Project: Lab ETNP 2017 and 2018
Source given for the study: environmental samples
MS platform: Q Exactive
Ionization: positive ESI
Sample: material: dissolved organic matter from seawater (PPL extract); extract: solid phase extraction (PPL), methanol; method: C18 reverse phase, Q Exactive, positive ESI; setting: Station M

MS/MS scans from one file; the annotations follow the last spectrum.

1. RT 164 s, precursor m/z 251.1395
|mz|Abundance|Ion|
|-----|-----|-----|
|177.102|35|C10H13N2O+ (C3H6O2 lost)|
|191.082|30|C10H11N2O2+ (C3H8O lost)|
|191.119|55|C11H15N2O+ (C2H4O2 lost)|
|215.119|33|C13H15N2O+ (2 H2O lost)|
|219.077|57||
|219.113|463|C12H15N2O2+ (CH4O lost)|
|219.149|31||
|233.094|47||
|233.129|110|C13H17N2O2+ (H2O lost)|
|251.139|1000|precursor|
2. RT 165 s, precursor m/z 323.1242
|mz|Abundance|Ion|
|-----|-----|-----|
|255.078|62|C14H11N2O3+ (CH8O3 lost)|
|263.104|58||
|273.088|112|C14H13N2O4+ (CH6O2 lost)|
|277.118|57|C14H17N2O4+ (CH2O2 lost)|
|287.103|278|C15H15N2O4+ (2 H2O lost)|
|291.099|135|C14H15N2O5+ (CH4O lost)|
|291.135|88||
|305.113|328|C15H17N2O5+ (H2O lost)|
|305.150|141||
|323.124|1000|precursor|
3. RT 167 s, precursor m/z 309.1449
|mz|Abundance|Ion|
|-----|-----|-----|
|86.097|65|C5H12N+|
|196.064|92|C12H8N2O+•|
|246.113|75|C14H16NO3+ (CH5NO2 lost)|
|249.125|57|C13H17N2O3+ (C2H4O2 lost)|
|259.108|56|C14H15N2O3+ (CH6O2 lost)|
|263.139|54|C14H19N2O3+ (CH2O2 lost)|
|277.119|137|C14H17N2O4+ (CH4O lost)|
|291.098|65||
|291.135|219|C15H19N2O4+ (H2O lost)|
|309.146|1000|precursor|

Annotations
1 (251.1395): Best ion formula, uncertain: C13H19N2O3+.
2 (323.1242): Ion formula C15H19N2O6+; adduct and structure open.
3 (309.1449): Ion formula C15H21N2O5+; adduct and structure open.
